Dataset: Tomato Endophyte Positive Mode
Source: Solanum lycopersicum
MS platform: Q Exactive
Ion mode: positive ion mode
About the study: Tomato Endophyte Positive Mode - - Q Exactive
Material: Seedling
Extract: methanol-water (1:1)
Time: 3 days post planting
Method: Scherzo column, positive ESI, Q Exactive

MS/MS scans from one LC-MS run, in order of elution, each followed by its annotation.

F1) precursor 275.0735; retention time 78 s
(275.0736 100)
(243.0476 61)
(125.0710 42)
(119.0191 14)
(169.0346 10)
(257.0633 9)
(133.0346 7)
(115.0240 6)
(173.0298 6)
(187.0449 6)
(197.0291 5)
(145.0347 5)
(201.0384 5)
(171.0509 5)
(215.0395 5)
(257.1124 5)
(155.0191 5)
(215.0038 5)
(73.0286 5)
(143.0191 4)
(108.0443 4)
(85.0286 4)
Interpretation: C9H16NaO8+; most likely C9H16O8 as [M+Na]+. No structure assigned. Confidence 0.92.
Assigned peaks: m/z 73.0286 C3H5O2+; m/z 85.0286 C4H5O2+; m/z 143.0191 C2H7O7+; m/z 155.0191 C3H7O7+; m/z 169.0346 C4H9O7+; m/z 171.0509 C4H11O7+; m/z 173.0298 C3H9O8+; m/z 187.0449 C4H11O8+ (loss of C5H5Na); m/z 197.0291 C5H9O8+ (loss of C4H7Na); m/z 201.0384 C8H9O6+ (loss of CH7NaO2); m/z 243.0476 C8H12NaO7+ (loss of CH4O); m/z 257.0633 C9H14NaO7+ (loss of H2O); m/z 275.0736 precursor

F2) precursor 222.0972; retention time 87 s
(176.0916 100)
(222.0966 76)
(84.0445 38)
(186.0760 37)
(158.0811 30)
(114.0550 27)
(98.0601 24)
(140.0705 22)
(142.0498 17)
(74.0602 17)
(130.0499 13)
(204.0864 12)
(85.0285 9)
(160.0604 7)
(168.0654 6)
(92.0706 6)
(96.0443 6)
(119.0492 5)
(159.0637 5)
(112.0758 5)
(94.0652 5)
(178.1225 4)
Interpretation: C8H16NO6+; most likely C8H15NO6 as [M+H]+. No structure assigned. Class: Carboxylic acids and derivatives. Confidence 1.00.
Ranked candidates for C8H15NO6 [M+H]+: 2-(2,3-dihydroxypropylamino)pentanedioic acid, O=C(O)CCC(NCC(O)CO)C(=O)O (0.13); CC(NC(CCC(=O)O)C(=O)O)C(O)O (in silico) (0.07); something else (0.80)
Assigned peaks: m/z 74.0602 C3H8NO+; m/z 84.0445 C4H6NO+; m/z 85.0285 C4H5O2+; m/z 92.0706 C3H10NO2+; m/z 94.0652 C6H8N+; m/z 96.0443 C5H6NO+; m/z 98.0601 C5H8NO+; m/z 112.0758 C6H10NO+; m/z 114.0550 C5H8NO2+; m/z 130.0499 C5H8NO3+ (loss of C3H8O3); m/z 140.0705 C7H10NO2+ (loss of CH6O4); m/z 142.0498 C6H8NO3+ (loss of C2H8O3); m/z 158.0811 C7H12NO3+ (loss of CH2O2 + H2O); m/z 160.0604 C6H10NO4+ (loss of C2H6O2); m/z 168.0654 C8H10NO3+ (loss of 3 H2O); m/z 176.0916 C7H14NO4+ (loss of CH2O2); m/z 186.0760 C8H12NO4+ (loss of 2 H2O); m/z 204.0864 C8H14NO5+ (loss of H2O); m/z 222.0966 precursor

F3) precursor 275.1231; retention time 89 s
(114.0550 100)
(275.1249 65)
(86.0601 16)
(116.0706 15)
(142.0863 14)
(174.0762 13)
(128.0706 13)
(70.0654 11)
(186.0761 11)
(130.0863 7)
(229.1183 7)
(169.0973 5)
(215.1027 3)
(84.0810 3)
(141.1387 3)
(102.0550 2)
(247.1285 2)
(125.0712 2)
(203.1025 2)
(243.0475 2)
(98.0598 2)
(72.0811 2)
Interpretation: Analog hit: Deoxymugineic acid (DMA) | O=C(O)C(O)CCNC(CCN1CCC1C(=O)O)C(=O)O | [M+H]+ | delta -30.0106 | -CH2O. 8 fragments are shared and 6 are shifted. Ion C11H19N2O6+, neutral C11H18N2O6. The link is tentative.
Assigned peaks: m/z 70.0654 C4H8N+; m/z 72.0811 C4H10N+; m/z 84.0810 C5H10N+; m/z 86.0601 C4H8NO+; m/z 98.0598 C5H8NO+; m/z 102.0550 C4H8NO2+; m/z 114.0550 C5H8NO2+; m/z 116.0706 C5H10NO2+; m/z 128.0706 C6H10NO2+; m/z 130.0863 C6H12NO2+; m/z 141.1387 C8H17N2+; m/z 142.0863 C7H12NO2+; m/z 169.0973 C8H13N2O2+; m/z 174.0762 C7H12NO4+; m/z 186.0761 C8H12NO4+ (loss of C3H7NO2); m/z 215.1027 C9H15N2O4+ (loss of C2H4O2); m/z 229.1183 C10H17N2O4+ (loss of CH2O2); m/z 275.1249 precursor

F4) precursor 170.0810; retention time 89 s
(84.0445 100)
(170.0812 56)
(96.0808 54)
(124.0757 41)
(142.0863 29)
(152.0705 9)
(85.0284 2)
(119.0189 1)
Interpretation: The ion is C8H12NO3+. Confidence 1.00.
Assigned peaks: m/z 84.0445 C4H6NO+ (loss of C4H6O2); m/z 96.0808 C6H10N+ (loss of C2H2O3); m/z 124.0757 C7H10NO+ (loss of CH2O2); m/z 142.0863 C7H12NO2+ (loss of CO); m/z 152.0705 C8H10NO2+ (loss of H2O); m/z 170.0812 precursor

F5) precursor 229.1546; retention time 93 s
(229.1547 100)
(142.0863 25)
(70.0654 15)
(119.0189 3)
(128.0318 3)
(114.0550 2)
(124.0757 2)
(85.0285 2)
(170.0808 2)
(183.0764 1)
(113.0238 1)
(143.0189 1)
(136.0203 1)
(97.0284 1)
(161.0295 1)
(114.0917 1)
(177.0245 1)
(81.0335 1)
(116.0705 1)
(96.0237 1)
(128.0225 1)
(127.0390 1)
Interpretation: The ion is C11H21N2O3+. Confidence 0.96.
Ranked candidates: Tmap, CC(C(=O)N1CCCC1C(=O)[O-])[N+](C)(C)C as [M]+ (0.27); C[N+](C)(C)CCC(=O)N1CCCC1C(=O)O as [M]+ (in silico) (0.05); something else (0.68)
Assigned peaks: m/z 70.0654 C4H8N+; m/z 85.0285 C4H5O2+; m/z 97.0284 C5H5O2+; m/z 113.0238 C5H5O3+; m/z 114.0550 C5H8NO2+; m/z 124.0757 C7H10NO+; m/z 142.0863 C7H12NO2+ (loss of C4H9NO); m/z 170.0808 C8H12NO3+ (loss of C3H9N); m/z 229.1547 precursor

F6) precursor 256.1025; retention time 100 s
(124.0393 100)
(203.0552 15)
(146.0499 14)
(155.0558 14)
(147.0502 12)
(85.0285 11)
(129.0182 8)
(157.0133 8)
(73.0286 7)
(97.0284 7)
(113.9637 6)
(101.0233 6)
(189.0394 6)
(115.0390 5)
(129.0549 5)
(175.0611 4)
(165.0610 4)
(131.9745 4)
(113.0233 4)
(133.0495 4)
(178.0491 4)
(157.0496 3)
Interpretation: The ion is C8H18NO8+. Confidence 0.97.
Assigned peaks: m/z 73.0286 C3H5O2+; m/z 85.0285 C4H5O2+; m/z 97.0284 C5H5O2+; m/z 101.0233 C4H5O3+; m/z 115.0390 C5H7O3+; m/z 129.0182 C5H5O4+; m/z 129.0549 C6H9O3+; m/z 155.0558 C4H11O6+; m/z 157.0133 C6H5O5+ (loss of C2H13NO3); m/z 175.0611 C7H11O5+ (loss of CH7NO3); m/z 189.0394 C7H9O6+ (loss of CH9NO2); m/z 203.0552 C8H11O6+ (loss of 2 H2O + NH3)

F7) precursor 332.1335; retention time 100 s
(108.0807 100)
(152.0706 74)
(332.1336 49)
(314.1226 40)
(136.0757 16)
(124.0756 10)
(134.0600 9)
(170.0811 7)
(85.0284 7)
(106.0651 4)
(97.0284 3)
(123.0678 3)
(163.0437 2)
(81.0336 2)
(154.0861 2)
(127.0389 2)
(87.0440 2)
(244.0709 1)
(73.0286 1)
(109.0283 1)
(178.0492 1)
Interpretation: The ion is C14H22NO8+. Class: Pyridines and derivatives. Confidence 1.00.
Assigned peaks: m/z 85.0284 C4H5O2+; m/z 108.0807 C7H10N+; m/z 124.0756 C7H10NO+; m/z 134.0600 C8H8NO+; m/z 136.0757 C8H10NO+; m/z 152.0706 C8H10NO2+; m/z 170.0811 C8H12NO3+; m/z 314.1226 C14H20NO7+ (loss of H2O); m/z 332.1336 precursor

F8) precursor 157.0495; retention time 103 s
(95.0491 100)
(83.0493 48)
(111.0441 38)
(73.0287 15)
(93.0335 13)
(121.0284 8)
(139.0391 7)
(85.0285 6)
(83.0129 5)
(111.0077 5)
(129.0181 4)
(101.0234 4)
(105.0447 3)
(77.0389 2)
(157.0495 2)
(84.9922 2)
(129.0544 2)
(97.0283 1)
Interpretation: The ion is C7H9O4+. May be an in-source fragment. Confidence 1.00.
Assigned peaks: m/z 73.0287 C3H5O2+ (loss of C4H4O2); m/z 83.0129 C4H3O2+ (loss of C3H6O2); m/z 83.0493 C5H7O+ (loss of C2H2O3); m/z 85.0285 C4H5O2+ (loss of C3H4O2); m/z 93.0335 C6H5O+ (loss of CH2O2 + H2O); m/z 95.0491 C6H7O+ (loss of CH2O3); m/z 101.0234 C4H5O3+ (loss of C3H4O); m/z 111.0077 C5H3O3+ (loss of C2H6O); m/z 111.0441 C6H7O2+ (loss of CH2O2); m/z 121.0284 C7H5O2+ (loss of 2 H2O); m/z 129.0181 C5H5O4+ (loss of C2H4); m/z 139.0391 C7H7O3+ (loss of H2O); m/z 157.0495 precursor

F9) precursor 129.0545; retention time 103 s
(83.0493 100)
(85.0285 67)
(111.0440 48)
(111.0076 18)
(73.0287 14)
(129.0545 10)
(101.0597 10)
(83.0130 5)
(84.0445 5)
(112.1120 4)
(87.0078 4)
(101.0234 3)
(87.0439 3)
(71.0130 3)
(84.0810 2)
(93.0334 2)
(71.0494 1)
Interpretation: The ion is C6H9O3+. May be an in-source fragment. Confidence 1.00.
Assigned peaks: m/z 73.0287 C3H5O2+ (loss of C3H4O); m/z 83.0130 C4H3O2+ (loss of C2H6O); m/z 83.0493 C5H7O+ (loss of CH2O2); m/z 85.0285 C4H5O2+ (loss of C2H4O); m/z 101.0597 C5H9O2+ (loss of CO); m/z 111.0440 C6H7O2+ (loss of H2O); m/z 129.0545 precursor

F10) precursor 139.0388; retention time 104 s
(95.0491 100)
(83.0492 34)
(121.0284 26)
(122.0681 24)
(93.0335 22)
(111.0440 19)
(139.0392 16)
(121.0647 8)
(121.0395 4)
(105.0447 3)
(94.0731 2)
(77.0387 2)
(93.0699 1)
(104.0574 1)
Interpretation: The ion is C7H7O3+. May be an in-source fragment. Confidence 1.00.
Assigned peaks: m/z 83.0492 C5H7O+ (loss of C2O2); m/z 93.0335 C6H5O+ (loss of CH2O2); m/z 95.0491 C6H7O+ (loss of CO2); m/z 111.0440 C6H7O2+ (loss of CO); m/z 121.0284 C7H5O2+ (loss of H2O); m/z 139.0392 precursor

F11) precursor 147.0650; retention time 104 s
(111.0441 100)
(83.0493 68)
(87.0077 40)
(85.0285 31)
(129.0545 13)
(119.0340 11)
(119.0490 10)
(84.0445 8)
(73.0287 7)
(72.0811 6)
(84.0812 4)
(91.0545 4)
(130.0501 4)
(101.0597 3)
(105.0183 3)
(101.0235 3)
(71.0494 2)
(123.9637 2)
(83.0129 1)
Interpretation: The ion is C6H11O4+. May be an in-source fragment. Confidence 1.00.
Assigned peaks: m/z 73.0287 C3H5O2+ (loss of C3H6O2); m/z 83.0493 C5H7O+ (loss of CH2O2 + H2O); m/z 85.0285 C4H5O2+ (loss of C2H6O2); m/z 87.0077 C3H3O3+ (loss of C3H8O); m/z 111.0441 C6H7O2+ (loss of 2 H2O); m/z 119.0340 C4H7O4+ (loss of C2H4); m/z 129.0545 C6H9O3+ (loss of H2O)

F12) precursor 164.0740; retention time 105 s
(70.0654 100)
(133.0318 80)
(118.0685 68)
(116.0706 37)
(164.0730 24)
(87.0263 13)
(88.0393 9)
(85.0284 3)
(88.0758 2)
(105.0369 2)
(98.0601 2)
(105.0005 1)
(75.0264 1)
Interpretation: The ion is C6H14NO2S+. Class: Carboxylic acids and derivatives. Confidence 1.00.
Assigned peaks: m/z 70.0654 C4H8N+ (loss of C2H6O2S); m/z 87.0263 C4H7S+ (loss of C2H7NO2); m/z 88.0393 C3H6NO2+ (loss of C3H8S); m/z 116.0706 C5H10NO2+ (loss of CH4S); m/z 118.0685 C5H12NS+ (loss of CH2O2); m/z 133.0318 C5H9O2S+ (loss of CH5N); m/z 164.0730 precursor

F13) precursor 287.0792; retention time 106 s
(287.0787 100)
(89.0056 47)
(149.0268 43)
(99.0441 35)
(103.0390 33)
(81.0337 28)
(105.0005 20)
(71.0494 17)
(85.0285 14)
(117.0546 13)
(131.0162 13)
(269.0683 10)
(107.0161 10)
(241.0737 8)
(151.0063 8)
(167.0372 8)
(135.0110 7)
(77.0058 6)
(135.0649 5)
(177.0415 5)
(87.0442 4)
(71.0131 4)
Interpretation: C9H19O8S+; most likely C9H18O8S as [M+H]+. No structure assigned. Confidence 0.92.
Ranked candidates for C9H18O8S [M+H]+: O=C(O)C(O)CCS(=O)CC(O)C(O)C(O)CO (in silico) (0.13); something else (0.87)
Assigned peaks: m/z 71.0131 C3H3O2+; m/z 71.0494 C4H7O+; m/z 77.0058 C2H5OS+; m/z 81.0337 C5H5O+; m/z 85.0285 C4H5O2+; m/z 87.0442 C4H7O2+; m/z 89.0056 C3H5OS+; m/z 99.0441 C5H7O2+; m/z 103.0390 C4H7O3+; m/z 105.0005 C3H5O2S+; m/z 107.0161 C3H7O2S+; m/z 117.0546 C5H9O3+; m/z 131.0162 C5H7O2S+; m/z 135.0110 C4H7O3S+; m/z 135.0649 C5H11O4+; m/z 149.0268 C5H9O3S+; m/z 151.0063 C4H7O4S+; m/z 167.0372 C5H11O4S+; m/z 241.0737 C8H17O6S+ (loss of CH2O2); m/z 269.0683 C9H17O7S+ (loss of H2O); m/z 287.0787 precursor

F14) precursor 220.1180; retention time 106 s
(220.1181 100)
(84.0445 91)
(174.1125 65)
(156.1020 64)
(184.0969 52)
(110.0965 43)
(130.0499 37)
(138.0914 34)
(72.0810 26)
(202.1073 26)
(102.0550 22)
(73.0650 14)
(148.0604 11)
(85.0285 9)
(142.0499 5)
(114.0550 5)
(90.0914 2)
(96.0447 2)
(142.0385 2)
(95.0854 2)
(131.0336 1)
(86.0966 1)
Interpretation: Level 3: related to the [M+H]+ ion of a known compound, CC(CO)NC(CCC(=O)O)C(=O)O, with +CH2 (+14.0157 Da). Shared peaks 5, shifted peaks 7. Ion C9H18NO5+, neutral C9H17NO5. Most simply one more CH2 (methylated form or homolog), position undetermined. Treat the relationship as a lead only.
Assigned peaks: m/z 72.0810 C4H10N+; m/z 84.0445 C4H6NO+; m/z 102.0550 C4H8NO2+; m/z 110.0965 C7H12N+; m/z 114.0550 C5H8NO2+; m/z 130.0499 C5H8NO3+ (loss of C4H10O2); m/z 138.0914 C8H12NO+ (loss of CH6O4); m/z 148.0604 C5H10NO4+ (loss of C4H8O); m/z 156.1020 C8H14NO2+ (loss of CH2O2 + H2O); m/z 174.1125 C8H16NO3+ (loss of CH2O2); m/z 184.0969 C9H14NO3+ (loss of 2 H2O); m/z 202.1073 C9H16NO4+ (loss of H2O); m/z 220.1181 precursor

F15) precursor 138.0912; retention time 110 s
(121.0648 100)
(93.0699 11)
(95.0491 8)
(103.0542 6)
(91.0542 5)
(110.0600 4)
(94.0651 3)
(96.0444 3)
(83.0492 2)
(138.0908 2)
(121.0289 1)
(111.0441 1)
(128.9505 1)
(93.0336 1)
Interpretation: The ion is C8H12NO+. Class: Benzene and substituted derivatives. Confidence 1.00.
Assigned peaks: m/z 91.0542 C7H7+ (loss of CH5NO); m/z 93.0699 C7H9+ (loss of CH3NO); m/z 95.0491 C6H7O+ (loss of C2H5N); m/z 103.0542 C8H7+ (loss of H2O + NH3); m/z 110.0600 C6H8NO+ (loss of C2H4); m/z 121.0648 C8H9O+ (loss of NH3); m/z 138.0908 precursor

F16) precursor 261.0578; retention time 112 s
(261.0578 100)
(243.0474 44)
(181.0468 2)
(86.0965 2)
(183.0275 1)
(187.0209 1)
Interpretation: C8H14NaO8+; most likely C8H14O8 as [M+Na]+. No structure assigned. Confidence 0.97.
Assigned peaks: m/z 181.0468 C7H10NaO4+ (loss of CH4O4); m/z 243.0474 C8H12NaO7+ (loss of H2O); m/z 261.0578 precursor

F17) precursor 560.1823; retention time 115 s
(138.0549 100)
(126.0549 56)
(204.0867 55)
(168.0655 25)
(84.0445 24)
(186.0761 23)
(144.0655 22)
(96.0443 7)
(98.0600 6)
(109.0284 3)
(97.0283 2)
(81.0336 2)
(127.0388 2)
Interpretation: The ion is C20H34NO17+. Class: Organooxygen compounds. Confidence 0.99.
Assigned peaks: m/z 84.0445 C4H6NO+; m/z 96.0443 C5H6NO+; m/z 98.0600 C5H8NO+; m/z 126.0549 C6H8NO2+; m/z 138.0549 C7H8NO2+; m/z 144.0655 C6H10NO3+; m/z 168.0655 C8H10NO3+; m/z 186.0761 C8H12NO4+; m/z 204.0867 C8H14NO5+

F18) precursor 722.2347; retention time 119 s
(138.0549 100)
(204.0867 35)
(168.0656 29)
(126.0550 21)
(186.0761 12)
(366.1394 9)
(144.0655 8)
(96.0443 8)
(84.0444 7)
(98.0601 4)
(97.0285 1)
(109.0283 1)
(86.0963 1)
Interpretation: The ion is C26H44NO22+. Class: Organooxygen compounds. Confidence 0.99.
Assigned peaks: m/z 84.0444 C4H6NO+; m/z 96.0443 C5H6NO+; m/z 98.0601 C5H8NO+; m/z 126.0550 C6H8NO2+; m/z 138.0549 C7H8NO2+; m/z 144.0655 C6H10NO3+; m/z 168.0656 C8H10NO3+; m/z 186.0761 C8H12NO4+; m/z 204.0867 C8H14NO5+; m/z 366.1394 C14H24NO10+

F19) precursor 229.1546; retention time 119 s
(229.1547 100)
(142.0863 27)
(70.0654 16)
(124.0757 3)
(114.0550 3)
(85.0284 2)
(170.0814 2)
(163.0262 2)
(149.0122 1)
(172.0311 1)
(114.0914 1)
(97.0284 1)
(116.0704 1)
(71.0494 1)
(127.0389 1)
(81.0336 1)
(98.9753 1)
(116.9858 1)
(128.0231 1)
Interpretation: The ion is C11H21N2O3+. Confidence 0.96.
Ranked candidates: Tmap, CC(C(=O)N1CCCC1C(=O)[O-])[N+](C)(C)C as [M]+ (0.27); C[N+](C)(C)CCC(=O)N1CCCC1C(=O)O as [M]+ (in silico) (0.05); something else (0.68)
Assigned peaks: m/z 70.0654 C4H8N+; m/z 85.0284 C4H5O2+; m/z 114.0550 C5H8NO2+; m/z 124.0757 C7H10NO+; m/z 142.0863 C7H12NO2+ (loss of C4H9NO); m/z 170.0814 C8H12NO3+ (loss of C3H9N); m/z 229.1547 precursor

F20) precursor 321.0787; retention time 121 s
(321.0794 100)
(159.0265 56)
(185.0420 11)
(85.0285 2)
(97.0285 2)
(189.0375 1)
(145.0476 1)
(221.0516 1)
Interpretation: C10H18NaO10+; most likely C10H18O10 as [M+Na]+. No structure assigned. Confidence 0.93.
Assigned peaks: m/z 159.0265 C4H8NaO5+; m/z 185.0420 C6H10NaO5+; m/z 321.0794 precursor
